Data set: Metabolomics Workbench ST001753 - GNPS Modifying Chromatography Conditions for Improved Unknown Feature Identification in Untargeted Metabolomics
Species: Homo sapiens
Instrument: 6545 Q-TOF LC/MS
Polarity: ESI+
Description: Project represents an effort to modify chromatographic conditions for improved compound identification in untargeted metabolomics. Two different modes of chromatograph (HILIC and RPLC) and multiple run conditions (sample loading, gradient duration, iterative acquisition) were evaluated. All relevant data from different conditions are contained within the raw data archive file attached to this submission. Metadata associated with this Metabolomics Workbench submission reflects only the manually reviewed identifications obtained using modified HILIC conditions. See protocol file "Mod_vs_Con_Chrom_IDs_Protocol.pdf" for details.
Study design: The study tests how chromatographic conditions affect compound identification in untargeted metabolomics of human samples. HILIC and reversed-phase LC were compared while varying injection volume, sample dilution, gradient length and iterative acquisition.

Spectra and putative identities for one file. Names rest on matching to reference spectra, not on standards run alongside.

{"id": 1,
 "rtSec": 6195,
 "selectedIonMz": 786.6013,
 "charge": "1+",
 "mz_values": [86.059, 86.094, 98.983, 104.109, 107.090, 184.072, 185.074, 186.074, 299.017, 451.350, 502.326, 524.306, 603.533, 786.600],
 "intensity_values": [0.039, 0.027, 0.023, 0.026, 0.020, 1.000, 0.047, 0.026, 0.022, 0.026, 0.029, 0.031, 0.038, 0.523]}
Level 3: PC 36:2 | C44H84NO8P | [M+H]+. Sum composition; the individual chains are not resolved.
Peaks: m/z 184.072 C5H15NO4P+; m/z 786.600 C44H85NO8P+ (precursor)

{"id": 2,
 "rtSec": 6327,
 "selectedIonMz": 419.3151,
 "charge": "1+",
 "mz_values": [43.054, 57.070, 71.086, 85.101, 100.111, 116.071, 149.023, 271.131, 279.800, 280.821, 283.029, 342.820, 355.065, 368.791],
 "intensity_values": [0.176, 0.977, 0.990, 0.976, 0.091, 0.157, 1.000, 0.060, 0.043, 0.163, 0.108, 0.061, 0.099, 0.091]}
Putatively Bis(3,5,5-trimethylhexyl) phthalate (C26H42O4, [M+H]+): CC(CCOC(=O)c1ccccc1C(=O)OCCC(C)CC(C)(C)C)CC(C)(C)C A positional isomer or stereoisomer could give the same spectrum.
Peaks: m/z 43.054 C3H7+; m/z 57.070 C4H9+; m/z 71.086 C5H11+; m/z 85.101 C6H13+; m/z 149.023 C8H5O3+

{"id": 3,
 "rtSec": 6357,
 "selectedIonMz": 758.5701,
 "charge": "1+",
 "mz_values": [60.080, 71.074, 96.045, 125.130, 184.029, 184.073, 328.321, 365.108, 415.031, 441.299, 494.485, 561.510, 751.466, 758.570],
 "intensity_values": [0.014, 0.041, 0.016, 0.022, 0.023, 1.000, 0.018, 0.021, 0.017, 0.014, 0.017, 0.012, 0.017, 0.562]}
Lipid: PC 34:2 (C42H80NO8P, [M+H]+).
Peaks: m/z 184.073 C5H15NO4P+; m/z 758.570 C42H81NO8P+ (precursor)

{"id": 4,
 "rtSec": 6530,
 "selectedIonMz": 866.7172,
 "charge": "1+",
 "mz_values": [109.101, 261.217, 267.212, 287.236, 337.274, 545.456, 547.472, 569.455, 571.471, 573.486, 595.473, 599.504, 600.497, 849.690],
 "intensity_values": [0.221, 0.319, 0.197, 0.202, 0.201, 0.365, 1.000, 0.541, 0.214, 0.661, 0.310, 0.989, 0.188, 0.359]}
Lipid: TG 52:7 (C55H92O6, [M+NH4]+). Sum composition; the individual chains are not resolved.
Peaks: m/z 109.101 C8H13+; m/z 267.212 C20H27+; m/z 287.236 C20H31O+; m/z 337.274 C21H37O3+; m/z 545.456 C35H61O4+; m/z 547.472 C35H63O4+; m/z 569.455 C37H61O4+; m/z 571.471 C37H63O4+; m/z 573.486 C37H65O4+; m/z 595.473 C39H63O4+; m/z 599.504 C39H67O4+; m/z 600.497 C38H66NO4+; m/z 849.690 C55H93O6+

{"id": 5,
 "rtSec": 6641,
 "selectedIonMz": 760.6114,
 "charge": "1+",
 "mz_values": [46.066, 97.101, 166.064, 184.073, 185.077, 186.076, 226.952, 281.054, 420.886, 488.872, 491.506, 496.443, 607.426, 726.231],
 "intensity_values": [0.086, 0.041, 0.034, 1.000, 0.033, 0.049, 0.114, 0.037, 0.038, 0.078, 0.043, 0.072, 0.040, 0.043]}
No confident match or formula.

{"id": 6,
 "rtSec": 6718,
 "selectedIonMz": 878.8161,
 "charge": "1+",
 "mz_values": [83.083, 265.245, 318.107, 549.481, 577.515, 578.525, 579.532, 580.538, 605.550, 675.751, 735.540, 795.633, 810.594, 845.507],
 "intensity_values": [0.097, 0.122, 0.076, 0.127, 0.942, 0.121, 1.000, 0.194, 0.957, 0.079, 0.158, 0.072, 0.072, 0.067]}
Lipid: TG 52:1 (C55H104O6, [M+NH4]+). Only the total of carbons and double bonds is known.
Peaks: m/z 577.515 C37H69O4+; m/z 579.532 C37H71O4+; m/z 605.550 C39H73O4+

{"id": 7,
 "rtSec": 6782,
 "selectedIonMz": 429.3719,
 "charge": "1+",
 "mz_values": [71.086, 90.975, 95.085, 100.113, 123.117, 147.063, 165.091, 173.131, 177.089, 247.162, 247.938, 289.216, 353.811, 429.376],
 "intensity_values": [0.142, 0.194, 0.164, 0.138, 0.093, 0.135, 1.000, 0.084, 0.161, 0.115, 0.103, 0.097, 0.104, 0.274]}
Composition C29H49O2+; not identified further.
Peaks: m/z 71.086 C5H11+; m/z 95.085 C7H11+; m/z 123.117 C9H15+; m/z 165.091 C10H13O2+; m/z 173.131 C13H17+; m/z 289.216 C19H29O2+; m/z 429.376 C29H49O2+ (precursor)

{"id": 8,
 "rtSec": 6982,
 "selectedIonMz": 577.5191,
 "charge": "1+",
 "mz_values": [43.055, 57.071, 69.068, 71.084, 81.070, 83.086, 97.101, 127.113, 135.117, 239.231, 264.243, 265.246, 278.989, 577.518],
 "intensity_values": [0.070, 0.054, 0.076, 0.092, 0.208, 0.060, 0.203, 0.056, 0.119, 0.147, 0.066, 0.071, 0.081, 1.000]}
Composition C37H69O4+; not identified further.
Peaks: m/z 43.055 C3H7+; m/z 57.071 C4H9+; m/z 71.084 C5H11+; m/z 81.070 C6H9+; m/z 83.086 C6H11+; m/z 97.101 C7H13+; m/z 127.113 C8H15O+; m/z 135.117 C10H15+; m/z 577.518 C37H69O4+ (precursor)

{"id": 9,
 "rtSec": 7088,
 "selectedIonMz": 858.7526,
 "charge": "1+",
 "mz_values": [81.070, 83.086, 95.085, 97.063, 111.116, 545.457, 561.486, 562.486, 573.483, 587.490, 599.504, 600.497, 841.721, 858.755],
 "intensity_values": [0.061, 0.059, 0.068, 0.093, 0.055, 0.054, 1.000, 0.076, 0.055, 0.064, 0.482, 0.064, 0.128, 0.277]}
Lipid: TG 51:4 (C54H96O6, [M+NH4]+).
Peaks: m/z 81.070 C6H9+; m/z 83.086 C6H11+; m/z 95.085 C7H11+; m/z 97.063 C6H9O+; m/z 111.116 C8H15+; m/z 545.457 C35H61O4+; m/z 561.486 C36H65O4+; m/z 562.486 C35H64NO4+; m/z 573.483 C37H65O4+; m/z 599.504 C39H67O4+; m/z 600.497 C38H66NO4+; m/z 841.721 C54H97O6+; m/z 858.755 C54H100NO6+ (precursor)

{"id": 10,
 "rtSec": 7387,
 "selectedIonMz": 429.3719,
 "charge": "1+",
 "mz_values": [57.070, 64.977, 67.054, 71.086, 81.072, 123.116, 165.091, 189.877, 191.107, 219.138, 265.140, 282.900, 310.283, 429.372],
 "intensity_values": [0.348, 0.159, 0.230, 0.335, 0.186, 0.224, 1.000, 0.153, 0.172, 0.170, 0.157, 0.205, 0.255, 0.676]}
Composition C29H49O2+; not identified further.
Peaks: m/z 57.070 C4H9+; m/z 67.054 C5H7+; m/z 71.086 C5H11+; m/z 123.116 C9H15+; m/z 165.091 C10H13O2+; m/z 191.107 C12H15O2+; m/z 219.138 C14H19O2+; m/z 429.372 C29H49O2+ (precursor)

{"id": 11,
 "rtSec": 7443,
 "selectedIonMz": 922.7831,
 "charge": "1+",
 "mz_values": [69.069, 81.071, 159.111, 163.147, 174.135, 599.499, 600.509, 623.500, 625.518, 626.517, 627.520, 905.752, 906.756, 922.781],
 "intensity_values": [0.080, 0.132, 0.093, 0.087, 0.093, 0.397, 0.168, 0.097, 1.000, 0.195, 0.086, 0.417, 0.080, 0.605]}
Lipid: TG 56:7 (C59H100O6, [M+NH4]+).
Peaks: m/z 69.069 C5H9+; m/z 163.147 C12H19+; m/z 599.499 C39H67O4+; m/z 623.500 C41H67O4+; m/z 625.518 C41H69O4+; m/z 626.517 C40H68NO4+; m/z 905.752 C59H101O6+; m/z 922.781 C59H104NO6+ (precursor)

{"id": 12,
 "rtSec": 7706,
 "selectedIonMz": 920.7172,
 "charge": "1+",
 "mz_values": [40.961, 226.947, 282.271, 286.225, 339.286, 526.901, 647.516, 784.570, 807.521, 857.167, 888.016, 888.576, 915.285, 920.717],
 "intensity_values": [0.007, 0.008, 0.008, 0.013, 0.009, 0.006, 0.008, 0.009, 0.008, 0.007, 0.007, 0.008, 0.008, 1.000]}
No annotation.

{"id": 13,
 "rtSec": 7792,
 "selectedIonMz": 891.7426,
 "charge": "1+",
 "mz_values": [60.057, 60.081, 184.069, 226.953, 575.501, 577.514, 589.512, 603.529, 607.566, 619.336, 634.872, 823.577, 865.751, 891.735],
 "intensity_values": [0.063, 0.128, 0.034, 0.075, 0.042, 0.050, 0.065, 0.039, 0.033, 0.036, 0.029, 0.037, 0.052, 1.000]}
No annotation.

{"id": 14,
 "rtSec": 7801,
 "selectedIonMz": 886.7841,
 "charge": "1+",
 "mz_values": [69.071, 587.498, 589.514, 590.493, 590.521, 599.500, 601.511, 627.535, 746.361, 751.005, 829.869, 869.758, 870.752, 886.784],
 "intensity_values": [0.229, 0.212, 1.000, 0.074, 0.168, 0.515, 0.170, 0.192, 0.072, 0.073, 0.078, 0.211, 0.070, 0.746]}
Lipid: TG 53:4 (C56H100O6, [M+NH4]+).
Peaks: m/z 69.071 C5H9+; m/z 587.498 C38H67O4+; m/z 589.514 C38H69O4+; m/z 599.500 C39H67O4+; m/z 627.535 C41H71O4+; m/z 869.758 C56H101O6+; m/z 870.752 C55H100NO6+; m/z 886.784 C56H104NO6+ (precursor)

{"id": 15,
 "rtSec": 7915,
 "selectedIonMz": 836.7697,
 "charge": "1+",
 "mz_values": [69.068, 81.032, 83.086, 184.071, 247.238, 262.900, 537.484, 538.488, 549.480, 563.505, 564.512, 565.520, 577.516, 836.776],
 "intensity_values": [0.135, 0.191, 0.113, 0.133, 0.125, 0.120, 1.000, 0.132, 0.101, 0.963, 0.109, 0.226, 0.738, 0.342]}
Lipid: TG 49:1 (C52H98O6, [M+NH4]+).
Peaks: m/z 81.032 C5H5O+; m/z 83.086 C6H11+; m/z 537.484 C34H65O4+; m/z 563.505 C36H67O4+; m/z 565.520 C36H69O4+; m/z 577.516 C37H69O4+; m/z 836.776 C52H102NO6+ (precursor)

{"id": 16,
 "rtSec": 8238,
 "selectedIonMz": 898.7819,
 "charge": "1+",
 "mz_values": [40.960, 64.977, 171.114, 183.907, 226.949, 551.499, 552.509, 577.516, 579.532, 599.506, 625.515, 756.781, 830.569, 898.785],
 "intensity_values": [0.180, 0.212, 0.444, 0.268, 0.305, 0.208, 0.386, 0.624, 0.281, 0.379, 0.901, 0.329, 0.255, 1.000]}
Level 3: TG 54:5 | C57H100O6 | [M+NH4]+. Only the total of carbons and double bonds is known.
Peaks: m/z 551.499 C35H67O4+; m/z 577.516 C37H69O4+; m/z 579.532 C37H71O4+; m/z 599.506 C39H67O4+; m/z 625.515 C41H69O4+; m/z 898.785 C57H104NO6+ (precursor)

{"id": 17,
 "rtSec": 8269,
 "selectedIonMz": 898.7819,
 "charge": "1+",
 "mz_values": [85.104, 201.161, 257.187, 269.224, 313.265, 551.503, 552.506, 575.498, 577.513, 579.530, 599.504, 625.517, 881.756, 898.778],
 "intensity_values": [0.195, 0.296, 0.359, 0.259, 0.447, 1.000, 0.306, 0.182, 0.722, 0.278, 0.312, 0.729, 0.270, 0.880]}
Lipid: TG 54:5 (C57H100O6, [M+NH4]+). Only the total of carbons and double bonds is known.
Peaks: m/z 257.187 C18H25O+; m/z 269.224 C20H29+; m/z 551.503 C35H67O4+; m/z 575.498 C37H67O4+; m/z 577.513 C37H69O4+; m/z 579.530 C37H71O4+; m/z 599.504 C39H67O4+; m/z 625.517 C41H69O4+; m/z 881.756 C57H101O6+; m/z 898.778 C57H104NO6+ (precursor)

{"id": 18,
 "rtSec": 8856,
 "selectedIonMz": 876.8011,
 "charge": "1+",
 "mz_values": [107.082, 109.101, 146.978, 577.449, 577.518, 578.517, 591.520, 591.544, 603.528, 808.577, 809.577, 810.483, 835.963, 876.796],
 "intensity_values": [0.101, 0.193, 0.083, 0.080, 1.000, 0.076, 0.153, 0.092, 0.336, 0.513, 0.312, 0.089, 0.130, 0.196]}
Level 3: TG 52:2 | C55H102O6 | [M+NH4]+.
Peaks: m/z 109.101 C8H13+; m/z 577.518 C37H69O4+; m/z 578.517 C36H68NO4+; m/z 876.796 C55H106NO6+ (precursor)
